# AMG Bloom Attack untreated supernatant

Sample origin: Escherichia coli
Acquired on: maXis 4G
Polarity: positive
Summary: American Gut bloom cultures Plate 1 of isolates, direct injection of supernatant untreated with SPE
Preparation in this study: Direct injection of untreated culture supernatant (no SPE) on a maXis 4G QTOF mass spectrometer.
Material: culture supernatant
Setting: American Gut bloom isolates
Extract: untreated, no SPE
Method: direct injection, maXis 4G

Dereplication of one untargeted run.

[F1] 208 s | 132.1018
86.0964; 100% (C5H12N+ loss of CH2O2) / 87.0974; 4% / 88.1012; 5% / 132.1014; 39% (C6H14NO2+ precursor)
-> Likely formula C6H13NO2 ([M+H]+, ion C6H14NO2+). (p = 0.92).
Chance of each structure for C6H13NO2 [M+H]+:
Isoleucine, CCC(C)C(N)C(=O)O (0.30)
Leucine, CC(C)CC(N)C(=O)O (0.04)
none of these (0.66)

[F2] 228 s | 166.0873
82.0285; 6% (C4H4NO+ loss of C5H8O) / 84.0803; 5% (C5H10N+ loss of C4H2O2) / 84.9601; 23% / 97.9903; 11% / 102.9684; 5% / 103.0551; 15% (C8H7+ loss of CH5NO2) / 107.0533; 7% / 120.0802; 100% (C8H10N+ loss of CH2O2) / 121.0932; 4% / 123.0875; 6% / 124.0855; 21% / 125.0699; 4% / 131.0480; 5% / 133.0783; 4% / 135.0675; 4% / 137.1037; 5% / 147.0919; 4% / 149.0435; 12%
-> Likely formula C9H11NO2 ([M+H]+, ion C9H12NO2+). (p = 0.95).
Chance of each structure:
Phenylalanine, NC(Cc1ccccc1)C(=O)O as [M+H]+ (0.21)
Cinnamic acid, O=C(O)C=Cc1ccccc1 as [M+NH4]+ (0.05)
none of these (0.74)

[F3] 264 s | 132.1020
86.0962; 100% (C5H12N+ loss of CH2O2) / 87.0993; 14% / 95.0570; 7% / 97.0260; 4% / 105.0707; 9% / 132.1019; 66% (C6H14NO2+ precursor)
-> Likely formula C6H13NO2 ([M+H]+, ion C6H14NO2+). (p = 0.98).
Chance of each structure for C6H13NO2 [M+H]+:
Leucine, CC(C)CC(N)C(=O)O (0.34)
none of these (0.66)

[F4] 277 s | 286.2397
85.1030; 12% / 86.0963; 87% (C5H12N+) / 95.0849; 12% (C7H11+) / 110.0707; 12% / 116.0677; 25% / 132.1022; 100% (C6H14NO2+) / 133.1071; 17% / 154.0846; 10% / 155.0935; 11% / 161.0817; 10% / 186.9928; 13% / 193.1426; 11% / 214.0890; 13% / 223.1743; 14% / 231.9725; 14% / 241.2329; 12% / 251.1497; 10% / 286.2404; 12% (C16H32NO3+ precursor)
-> Likely formula C16H31NO3 ([M+H]+, ion C16H32NO3+). (p = 0.91).
Chance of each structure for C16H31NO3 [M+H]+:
Leu-C10:0, CCCCCCCCCC(=O)NC(CC(C)C)C(=O)O (0.30)
2-(decanoylamino)hexanoic acid, CCCCCCCCCC(=O)NC(CCCC)C(=O)O (0.12)
2-(decanoylamino)-3-methylpentanoic acid, CCCCCCCCCC(=O)NC(C(=O)O)C(C)CC (in silico) (0.05)
none of these (0.53)

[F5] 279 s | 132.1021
84.0780; 3% / 86.0962; 100% (C5H12N+ loss of CH2O2) / 106.0067; 6% / 108.9111; 5% / 117.0556; 5% / 132.1013; 42% (C6H14NO2+ precursor)
-> Composition C6H14NO2+; not identified further. May be an in-source fragment. (p = 1.00)

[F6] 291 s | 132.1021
86.0959; 100% (C5H12N+ loss of CH2O2) / 87.0986; 5% / 88.0047; 5% / 103.0492; 5% / 125.0228; 5% / 132.1040; 39%
-> Likely formula C6H13NO2 ([M+H]+, ion C6H14NO2+). (p = 0.92).
Chance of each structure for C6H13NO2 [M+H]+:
Leucine, CC(C)CC(N)C(=O)O (0.34)
none of these (0.66)

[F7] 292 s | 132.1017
86.0957; 100% (C5H12N+ loss of CH2O2) / 87.1041; 13% / 88.0046; 3% / 103.0535; 3% / 132.1008; 34% (C6H14NO2+ precursor)
-> Likely formula C6H13NO2 ([M+H]+, ion C6H14NO2+). (p = 0.92).
Chance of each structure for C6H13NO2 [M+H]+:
Leucine, CC(C)CC(N)C(=O)O (0.34)
Isoleucine, CCC(C)C(N)C(=O)O (0.04)
none of these (0.62)

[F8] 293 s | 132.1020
86.0968; 100% (C5H12N+ loss of CH2O2) / 88.0055; 10% / 91.0455; 6% / 97.0113; 16% / 103.0377; 7% / 119.0041; 5% / 129.0329; 8% / 132.1017; 41% (C6H14NO2+ precursor)
-> Likely formula C6H13NO2 ([M+H]+, ion C6H14NO2+). (p = 0.96).
Chance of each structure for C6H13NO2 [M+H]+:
Leucine, CC(C)CC(N)C(=O)O (0.06)
Isoleucine, CCC(C)C(N)C(=O)O (0.06)
Norleucine, CCCCC(N)C(=O)O (0.04)
none of these (0.84)

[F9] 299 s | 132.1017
78.9992; 7% / 86.0957; 100% (C5H12N+ loss of CH2O2) / 97.9916; 5% / 103.0475; 8% / 113.9681; 10% / 115.9619; 7% / 116.0609; 6% / 116.9727; 3% / 132.1008; 33% (C6H14NO2+ precursor)
-> Likely formula C6H13NO2 ([M+H]+, ion C6H14NO2+). Likely class: Carboxylic acids and derivatives. (p = 0.96).
Chance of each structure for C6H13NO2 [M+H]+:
Leucine, CC(C)CC(N)C(=O)O (0.27)
Isoleucine, CCC(C)C(N)C(=O)O (0.06)
none of these (0.67)

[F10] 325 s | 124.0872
83.0613; 8% (C4H7N2+ loss of C2H3N) / 84.0559; 6% (C3H6N3+ loss of C3H4) / 96.0549; 5% (C4H6N3+ loss of C2H4) / 99.9496; 4% / 106.0756; 4% / 107.0665; 6% / 124.0881; 100% (C6H10N3+ precursor)
-> Composition C6H10N3+; not identified further. (p = 1.00)

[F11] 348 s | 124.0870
83.0601; 8% (C4H7N2+ loss of C2H3N) / 106.0718; 5% / 116.9707; 2% / 124.0873; 100% (C6H10N3+ precursor)
-> Composition C6H10N3+; not identified further. (p = 0.99)

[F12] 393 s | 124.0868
83.0599; 10% (C4H7N2+ loss of C2H3N) / 106.0732; 3% / 107.0597; 2% (C6H7N2+ loss of NH3) / 124.0866; 100% (C6H10N3+ precursor)
-> Composition C6H10N3+; not identified further. (p = 1.00)

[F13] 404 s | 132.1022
86.0972; 100% (C5H12N+ loss of CH2O2) / 97.0099; 19% / 132.1052; 24%
-> Likely formula C6H13NO2 ([M+H]+, ion C6H14NO2+). (p = 0.97).
Chance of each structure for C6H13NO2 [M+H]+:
Isoleucine, CCC(C)C(N)C(=O)O (0.30)
Leucine, CC(C)CC(N)C(=O)O (0.05)
none of these (0.65)

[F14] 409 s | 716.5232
280.2659; 3% / 549.4904; 10% (C35H65O4+) / 575.5048; 100% (C37H67O4+) / 576.5069; 38% / 577.5125; 10%
-> [M+H]+ of PE 34:2, C39H74NO8P (rule-based lipid annotation).

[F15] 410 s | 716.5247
549.4895; 9% (C35H65O4+) / 575.5041; 100% (C37H67O4+) / 576.5084; 36% / 577.5138; 10%
-> Lipid: PE 34:2 (C39H74NO8P, [M+H]+).

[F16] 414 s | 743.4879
93.0699; 6% (C7H9+) / 95.0871; 7% / 97.1046; 7% / 133.1006; 4% (C10H13+) / 135.1157; 7% / 164.0117; 5% / 195.0020; 100% (C3H9NaO6P+) / 313.2660; 5% / 549.4879; 12% / 551.4966; 8% / 571.4741; 5% (C37H63O4+) / 575.5065; 57% (C37H67O4+) / 576.4669; 5% / 576.5115; 17% / 603.5402; 5% / 739.5305; 6% / 740.5146; 13% / 743.4882; 93% (C38H73NaO10P+ precursor)
-> Likely formula C38H73O10P ([M+Na]+, ion C38H73NaO10P+). (p = 0.92)

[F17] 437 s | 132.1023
75.9441; 3% / 86.0967; 100% (C5H12N+ loss of CH2O2) / 98.0106; 3% / 110.0151; 3% / 121.9579; 3% / 132.1018; 35% (C6H14NO2+ precursor)
-> Likely formula C6H13NO2 ([M+H]+, ion C6H14NO2+). Likely class: Carboxylic acids and derivatives. (p = 0.99).
Chance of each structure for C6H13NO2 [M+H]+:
Isoleucine, CCC(C)C(N)C(=O)O (0.20)
Leucine, CC(C)CC(N)C(=O)O (0.05)
none of these (0.75)

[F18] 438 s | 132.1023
75.0982; 5% / 86.0967; 100% (C5H12N+ loss of CH2O2) / 87.0958; 13% / 88.0215; 4% / 115.9568; 4% / 132.1026; 46% (C6H14NO2+ precursor)
-> Likely formula C6H13NO2 ([M+H]+, ion C6H14NO2+). (p = 0.98).
Chance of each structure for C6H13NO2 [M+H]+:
Leucine, CC(C)CC(N)C(=O)O (0.43)
Isoleucine, CCC(C)C(N)C(=O)O (0.05)
none of these (0.52)

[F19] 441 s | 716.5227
81.0699; 4% (C6H9+) / 83.0856; 4% / 95.0851; 3% / 97.1013; 3% / 121.1017; 4% / 135.1156; 3% / 280.2632; 6% (C18H34NO+) / 311.2605; 5% / 339.2828; 3% / 549.4858; 13% (C35H65O4+) / 575.4318; 4% / 575.5036; 100% (C37H67O4+) / 576.5071; 35% / 577.5186; 19% (C37H69O4+) / 578.5291; 5% / 713.4897; 4%
-> Level 3: PE 34:2 | C39H74NO8P | [M+H]+.

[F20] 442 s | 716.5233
81.0689; 4% / 83.0849; 5% (C6H11+) / 95.0842; 5% / 121.1017; 5% (C9H13+) / 135.1172; 3% / 280.2642; 6% (C18H34NO+) / 308.2953; 4% / 311.2612; 3% / 549.4844; 12% / 575.5035; 100% (C37H67O4+) / 576.5053; 42% / 577.5179; 21% (C37H69O4+) / 578.5211; 5% / 713.4905; 5%
-> phosphatidylethanolamine; PE 34:2; C39H74NO8P; [M+H]+.

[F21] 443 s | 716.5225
95.0860; 7% (C7H11+) / 109.0991; 3% / 280.2685; 6% / 549.4864; 9% (C35H65O4+) / 575.5047; 100% (C37H67O4+) / 576.5081; 42% / 577.5199; 24% (C37H69O4+) / 578.5178; 5% / 713.4969; 3%
-> [M+H]+ of PE 34:2, C39H74NO8P (rule-based lipid annotation).

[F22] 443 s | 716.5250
280.2657; 3% / 549.4840; 11% / 575.5052; 100% (C37H67O4+) / 576.5087; 42% / 577.5174; 27% (C37H69O4+) / 578.5242; 7%
-> [M+H]+ of PE 34:2, C39H74NO8P (rule-based lipid annotation).

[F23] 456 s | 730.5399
83.0856; 3% / 120.9669; 6% / 164.0105; 13% (C4H7NO4P+) / 294.2828; 4% / 564.5123; 3% / 589.5223; 100% (C38H69O4+) / 590.5245; 39% / 591.5298; 6% / 684.4687; 3% / 726.5128; 7% / 727.5096; 26% / 728.5097; 8% / 730.5346; 4% (C40H77NO8P+ precursor)
-> [M+H]+ of PE 35:2, C40H76NO8P (rule-based lipid annotation).

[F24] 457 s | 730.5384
120.9657; 5% / 135.1159; 3% / 164.0076; 11% / 294.2810; 3% / 589.5196; 100% (C38H69O4+) / 590.5240; 45% / 591.5258; 9% / 684.4732; 4% / 726.5040; 7% / 727.5047; 22% / 728.5068; 7% / 730.5381; 4% (C40H77NO8P+ precursor)
-> Level 3: PE 35:2 | C40H76NO8P | [M+H]+.

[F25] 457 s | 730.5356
164.0084; 7% / 294.2806; 4% / 589.5178; 100% (C38H69O4+) / 590.5217; 32% / 591.5267; 8% / 684.4655; 4% / 726.4960; 4% / 727.5040; 20% / 728.5090; 7%
-> [M+H]+ of PE 35:2, C40H76NO8P (rule-based lipid annotation).

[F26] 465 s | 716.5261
79.0570; 4% / 81.0691; 7% (C6H9+) / 93.0707; 6% (C7H9+) / 95.0880; 4% / 97.1011; 6% (C7H13+) / 135.1144; 5% / 163.1529; 5% / 280.2618; 8% / 282.2751; 6% / 308.2998; 7% / 549.4854; 22% (C35H65O4+) / 575.5071; 100% (C37H67O4+) / 576.5054; 51% / 577.5230; 73% (C37H69O4+) / 578.5236; 30% / 579.5090; 5% (C33H72O5P+) / 579.5386; 5% (C37H71O4+) / 713.4933; 4%
-> Level 3: PE 34:2 | C39H74NO8P | [M+H]+.

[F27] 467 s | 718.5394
95.0854; 10% (C7H11+) / 96.0878; 3% / 97.1012; 6% (C7H13+) / 121.1009; 4% / 308.2957; 5% (C20H38NO+) / 313.2715; 5% / 339.2869; 3% / 480.3228; 4% / 549.4858; 35% (C35H65O4+) / 550.4905; 12% / 563.5039; 3% / 575.4295; 4% / 575.5037; 95% (C37H67O4+) / 576.5062; 35% / 577.5192; 100% (C37H69O4+) / 578.5209; 31% / 579.5226; 5%
-> Fragments are those of a phosphatidylethanolamine. Mass fits PE 34:1, C39H76NO8P, as [M+H]+.

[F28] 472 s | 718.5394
95.0858; 8% (C7H11+) / 96.0912; 5% / 109.1017; 6% (C8H13+) / 117.0916; 5% (C6H13O2+) / 121.1038; 6% / 280.2609; 7% / 308.2951; 8% (C20H38NO+) / 311.2539; 8% / 339.2987; 4% / 549.4879; 36% (C35H65O4+) / 550.4962; 8% / 575.4476; 6% (C32H64O6P+) / 575.5070; 100% (C37H67O4+) / 576.5079; 46% / 577.5220; 93% (C37H69O4+) / 578.5228; 26% / 579.5209; 9% / 718.5378; 5% (C39H77NO8P+ precursor)
-> Fragments are those of a phosphatidylethanolamine. Mass fits PE 34:1, C39H76NO8P, as [M+H]+.

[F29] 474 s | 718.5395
81.0692; 7% (C6H9+) / 83.0854; 6% (C6H11+) / 95.0849; 8% (C7H11+) / 97.1012; 11% (C7H13+) / 109.1018; 9% (C8H13+) / 117.0919; 5% (C6H13O2+) / 121.1021; 9% (C9H13+) / 149.1329; 7% (C11H17+) / 280.2613; 6% / 308.2974; 5% / 313.2765; 7% / 339.2941; 9% / 549.4869; 35% (C35H65O4+) / 575.5053; 100% (C37H67O4+) / 576.5084; 41% / 577.5193; 81% (C37H69O4+) / 578.5232; 37% / 579.5077; 6%
-> [M+H]+ of PE 34:1, C39H76NO8P (rule-based lipid annotation). Sum composition; the individual chains are not resolved.
